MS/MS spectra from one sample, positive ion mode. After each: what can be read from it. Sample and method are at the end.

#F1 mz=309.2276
(117.091,100) "C6H13O2+", (175.133,19) "C9H19O3+", (309.224,15), (115.076,6) "C6H11O2+", (273.197,6), (99.081,6) "C6H11O+", (291.211,5), (83.050,5) "C5H7O+", (81.071,5) "C6H9+", (109.065,4) "C7H9O+", (291.124,3), (97.065,3), (245.117,3), (291.159,3)
Assignment: Likely formula C15H32O6 ([M+H]+, ion C15H33O6+). RT = 3.7 min.
Chance of each structure for C15H32O6 [M+H]+: PPG (5), CC(O)COC(C)COC(C)COC(C)COC(C)CO (0.19); OCCCOCCCOCCCOCCCOCCCO (0.10); CC(O)COCC(C)OC(C)COCC(C)OC(C)CO (0.08); CC(O)COC(C)COCC(C)OCC(C)OCC(C)O (0.05); CC(O)COCC(C)OCC(C)OCC(C)OCC(C)O (in silico) (0.03); not listed (0.55)

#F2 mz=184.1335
(121.102,100) "C9H13+", (184.133,63) "C10H18NO2+ precursor", (138.128,56) "C9H16N+", (139.112,51) "C9H15O+", (93.070,45) "C7H9+", (97.102,31) "C7H13+", (81.071,30) "C6H9+", (79.055,20) "C6H7+", (149.096,19) "C10H13O+", (156.139,18) "C9H18NO+", (97.065,17) "C6H9O+", (95.086,16) "C7H11+", (107.086,16) "C8H11+", (100.076,14)
Assignment: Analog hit: Sebacic acid | O=C(O)CCCCCCCCC(=O)O | [M+H-H2O]+ | delta -0.9840 | +HN -O. That gives C10H18NO2+. The scaffold is a hypothesis. RT = 3.5 min

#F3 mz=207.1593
(131.107,100) "C7H15O2+", (117.091,16) "C6H13O2+", (99.081,5) "C6H11O+", (161.097,3), (124.113,3), (81.071,3), (207.160,3) "C10H23O4+ precursor", (138.128,3), (149.097,2)
Assignment: Ion formula C10H23O4+; adduct and structure open. RT = 3.4 min

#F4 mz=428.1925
(393.156,100) "C20H25O8+", (375.144,84) "C20H23O7+", (329.139,68) "C19H21O5+", (347.150,67) "C19H23O6+", (411.168,49) "C20H27O9+", (301.144,36) "C18H21O4+", (103.039,36) "C4H7O3+", (365.161,35) "C19H25O7+", (283.133,30) "C18H19O3+", (333.134,29) "C18H21O6+", (357.133,29), (393.116,29), (351.145,28) "C18H23O7+", (357.171,26)
Assignment: Likely formula C20H26O9 ([M+NH4]+, ion C20H30NO9+). RT = 3.6 min

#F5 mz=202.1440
(167.107,100) "C10H15O2+", (149.096,36) "C10H13O+", (107.086,34) "C8H11+", (121.102,14) "C9H13+", (185.117,10) "C10H17O3+", (109.065,9) "C7H9O+", (139.112,5) "C9H15O+", (105.070,3), (131.086,3), (93.070,3), (95.086,2)
Assignment: Likely formula C10H16O3 ([M+NH4]+, ion C10H20NO3+). Likely class: Lactones. RT = 3.5 min.
Chance of each structure for C10H16O3 [M+NH4]+: CC(=O)CCCCC1CCC(=O)O1 (in silico) (0.17); CC(=O)CCC1CC(=O)OC1(C)C (0.03); 6,6-dimethyl-5-(2-oxopropyl)oxan-2-one, CC(=O)CC1CCC(=O)OC1(C)C (0.03); not listed (0.77)

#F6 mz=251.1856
(117.092,100) "C6H13O2+", (251.183,21), (175.133,13) "C9H19O3+", (99.081,7) "C6H11O+", (123.081,6) "C8H11O+", (233.116,6), (145.101,6), (99.045,5) "C5H7O2+", (233.155,5), (81.071,5) "C6H9+", (205.122,5), (93.070,5) "C7H9+", (133.101,4) "C10H13+", (131.086,4) "C10H11+"
Assignment: Likely formula C12H26O5 ([M+H]+, ion C12H27O5+). Likely class: Organooxygen compounds. RT = 3.4 min

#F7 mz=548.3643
(89.060,100) "C4H9O2+", (133.086,73) "C6H13O3+", (99.081,29) "C6H11O+", (531.339,21) "C24H51O12+", (177.112,18) "C8H17O4+", (87.045,16) "C4H7O2+", (143.107,10) "C8H15O2+", (81.071,8) "C6H9+", (239.149,6) "C10H23O6+", (187.133,6) "C10H19O3+", (103.076,5) "C5H11O2+", (195.123,5) "C8H19O5+", (131.071,4) "C6H11O3+", (283.176,4) "C12H27O7+"
Assignment: Likely formula C24H50O12 ([M+NH4]+, ion C24H54NO12+). Likely class: Organooxygen compounds. RT = 3.5 min

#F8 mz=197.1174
(179.107,100) "C11H15O2+", (197.117,92) "C11H17O3+ precursor", (135.117,57) "C10H15+", (133.101,38) "C10H13+", (107.086,38) "C8H11+", (161.096,31) "C11H13O+", (93.070,11) "C7H9+", (105.070,8) "C8H9+", (137.096,6) "C9H13O+", (151.112,6) "C10H15O+", (123.081,5) "C8H11O+", (121.065,5) "C8H9O+", (91.055,5) "C7H7+", (119.086,5) "C9H11+"
Assignment: [M+H]+ of Loliolide (C11H16O3); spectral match. C1(C)(C)CC(O)CC2(C)OC(=O)C=C12. Compound class: Organoheterocyclic compounds / Benzofurans. RT = 3.6 min

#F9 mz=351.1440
(351.142,100) "C18H23O7+ precursor", (145.101,51) "C11H13+", (137.096,47) "C9H13O+", (333.134,46) "C18H21O6+", (173.096,44) "C12H13O+", (315.159,44), (333.170,43), (315.197,43), (287.129,42) "C17H19O4+", (159.117,36) "C12H15+", (99.045,36) "C5H7O2+", (191.107,35) "C12H15O2+", (305.139,35) "C17H21O5+", (119.086,35) "C9H11+"
Assignment: Likely formula C18H22O7 ([M+H]+, ion C18H23O7+). RT = 3.7 min.
Chance of each structure for C18H22O7 [M+H]+: CC1C(=O)OC2CC34C5CC(C(C)(C)C)C3C(=O)OC4(C(=O)O5)C21O (0.06); CC(C)C1OC(=O)C2=C1C(O)C1OC(=O)C3(C)C(O)C4OC4C2(C)C13 (0.05); not listed (0.89)

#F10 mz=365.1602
(365.161,100) "C19H25O7+ precursor", (301.145,91) "C18H21O4+", (347.151,88) "C19H23O6+", (329.139,87) "C19H21O5+", (283.134,60) "C18H19O3+", (157.101,55) "C12H13+", (255.138,50) "C17H19O2+", (319.155,50) "C18H23O5+", (171.117,48) "C13H15+", (273.149,46) "C17H21O3+", (173.096,43) "C12H13O+", (213.128,42) "C15H17O+", (93.070,40) "C7H9+", (287.129,39) "C17H19O4+"
Assignment: Likely formula C19H24O7 ([M+H]+, ion C19H25O7+). RT = 3.5 min

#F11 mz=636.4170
(89.060,100) "C4H9O2+", (133.086,80) "C6H13O3+", (99.081,19) "C6H11O+", (177.112,16) "C8H17O4+", (87.045,15) "C4H7O2+", (143.107,14) "C8H15O2+", (619.390,9), (81.071,9) "C6H9+", (187.133,6) "C10H19O3+", (231.159,5) "C12H23O4+", (239.149,4), (113.096,4), (131.070,4), (195.123,3)
Assignment: Likely formula C28H58O14 ([M+NH4]+, ion C28H62NO14+). RT = 3.6 min

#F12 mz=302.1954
(209.118,100) "C12H17O3+", (267.159,100) "C15H23O4+", (249.149,79) "C15H21O3+", (231.138,24) "C15H19O2+", (167.107,22) "C10H15O2+", (191.107,21) "C12H15O2+", (189.128,15) "C13H17O+", (99.045,14) "C5H7O2+", (207.138,12) "C13H19O2+", (123.081,12) "C8H11O+", (149.096,12) "C10H13O+", (121.102,9) "C9H13+", (165.091,9) "C10H13O2+", (107.086,9) "C8H11+"
Assignment: Ion formula C15H28NO5+; adduct and structure open. RT = 3.7 min

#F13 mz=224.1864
(131.107,100) "C7H15O2+", (207.159,35) "C10H23O4+", (117.091,18) "C6H13O2+", (189.149,5) "C10H21O3+", (99.081,3), (175.133,3)
Assignment: Likely formula C10H22O4 ([M+NH4]+, ion C10H26NO4+). RT = 3.4 min.
Chance of each structure for C10H22O4 [M+NH4]+: COCC(C)OCC(C)OCC(C)O (0.08); 3-[3-(3-methoxypropoxy)propoxy]propan-1-ol, COCCCOCCCOCCCO (0.07); 1-[1-(2-methoxypropoxy)propan-2-yloxy]propan-2-ol, COC(C)COCC(C)OCC(C)O (0.07); 1-[2-(2-methoxypropoxy)propoxy]propan-2-ol, COC(C)COC(C)COCC(C)O (0.03); not listed (0.75)

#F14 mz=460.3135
(89.060,100) "C4H9O2+", (133.086,74) "C6H13O3+", (99.081,31) "C6H11O+", (443.285,29) "C20H43O10+", (87.045,15) "C4H7O2+", (177.113,14) "C8H17O4+", (116.071,12), (143.107,11) "C8H15O2+", (81.071,9) "C6H9+", (239.149,7) "C10H23O6+", (187.133,7) "C10H19O3+", (103.076,6) "C5H11O2+", (195.123,5) "C8H19O5+", (361.127,5)
Assignment: Likely formula C20H42O10 ([M+NH4]+, ion C20H46NO10+). Likely class: Organooxygen compounds. RT = 3.4 min

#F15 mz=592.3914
(89.060,100) "C4H9O2+", (133.086,83) "C6H13O3+", (99.081,22), (177.112,18) "C8H17O4+", (87.045,17) "C4H7O2+", (143.107,17), (575.364,12) "C26H55O13+", (81.071,10), (187.133,7), (231.159,6), (131.071,5) "C6H11O3+", (195.123,4), (103.076,4), (151.097,4)
Assignment: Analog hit: dodecaethylene glycol | OCCOCCOCCOCCOCCOCCOCCOCCOCCOCCOCCOCCO | [M+NH4]+ | delta +28.0313 | +C2H4. That gives C26H54O13 ([M+NH4]+). The formula is firmer than the structure. RT = 3.6 min

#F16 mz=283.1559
(99.045,100) "C5H7O2+", (283.156,41) "C15H23O5+ precursor", (163.112,25) "C11H15O+", (265.146,23), (209.081,22) "C11H13O4+", (247.133,17) "C15H19O3+", (93.071,16) "C7H9+", (183.102,15) "C10H15O3+", (135.081,14) "C9H11O+", (107.086,13) "C8H11+", (109.065,13) "C7H9O+", (165.091,12) "C10H13O2+", (145.101,12) "C11H13+", (133.101,12) "C10H13+"
Assignment: Ion formula C15H23O5+; adduct and structure open. RT = 3.6 min.
Chance of each structure for C15H22O5 [M+H]+: 2,5,8,11,14-Pentadecanepentone, CC(=O)CCC(=O)CCC(=O)CCC(=O)CCC(C)=O (0.12); 4,4-bis(2-oxopropyl)nonane-2,5,8-trione, CC(=O)CCC(=O)C(CC(C)=O)(CC(C)=O)CC(C)=O (0.07); not listed (0.81)

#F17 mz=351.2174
(315.197,100) "C20H27O3+", (99.045,84) "C5H7O2+", (145.101,80) "C11H13+", (205.122,68) "C13H17O2+", (135.081,57) "C9H11O+", (137.096,56) "C9H13O+", (159.117,53) "C12H15+", (333.207,48) "C20H29O4+", (297.186,46) "C20H25O2+", (123.081,42) "C8H11O+", (257.154,41) "C17H21O2+", (109.065,37) "C7H9O+", (93.071,35) "C7H9+", (187.112,34) "C13H15O+"
Assignment: Ion formula C20H31O5+; adduct and structure open. RT = 3.7 min

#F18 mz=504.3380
(89.060,100) "C4H9O2+", (133.086,90) "C6H13O3+", (99.081,33) "C6H11O+", (487.312,26) "C22H47O11+", (143.107,25) "C8H15O2+", (87.045,20) "C4H7O2+", (81.071,15) "C6H9+", (177.112,14) "C8H17O4+", (187.133,11) "C10H19O3+", (103.076,8) "C5H11O2+", (231.160,8) "C12H23O4+", (151.097,7) "C6H15O4+", (195.123,6) "C8H19O5+", (239.148,5)
Assignment: Likely formula C22H46O11 ([M+NH4]+, ion C22H50NO11+). Likely class: Organooxygen compounds. RT = 3.5 min

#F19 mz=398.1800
(363.144,100) "C19H23O7+", (86.097,85), (317.139,65) "C18H21O5+", (345.171,58), (381.154,52), (102.092,48), (345.134,43) "C19H21O6+", (363.182,37), (335.150,37) "C18H23O6+", (299.128,36) "C18H19O4+", (271.134,27) "C17H19O3+", (327.160,26), (84.082,26), (289.144,24) "C17H21O4+"
Assignment: Ion formula C19H28NO8+; adduct and structure open. RT = 3.7 min

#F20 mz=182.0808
(94.066,100) "C6H8N+", (122.060,28) "C7H8NO+", (164.071,25) "C9H10NO2+", (154.087,21) "C8H12NO2+", (136.076,16) "C8H10NO+", (182.081,15) "C9H12NO3+ precursor", (86.097,11), (97.029,9) "C5H5O2+", (136.084,6), (100.040,4), (84.081,3), (154.123,3), (164.107,3), (118.073,2)
Assignment: Ion formula C9H12NO3+; adduct and structure open. RT = 3.5 min.
Chance of each structure for C9H11NO3 [M+H]+: 3-(2-formyl-4-methyl-1H-pyrrol-3-yl)propanoic acid, Cc1c[nH]c(C=O)c1CCC(=O)O (0.17); not listed (0.83)

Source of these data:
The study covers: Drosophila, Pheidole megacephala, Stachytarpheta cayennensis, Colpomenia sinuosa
Instrument: Q Exactive
Preparation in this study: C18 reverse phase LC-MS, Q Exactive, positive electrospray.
Latitude and longitude as deposited: 21.64 N, 158.07 W
Method: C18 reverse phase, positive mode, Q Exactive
Material: seawater dissolved organic matter
Extract: methanol (100%)
Title: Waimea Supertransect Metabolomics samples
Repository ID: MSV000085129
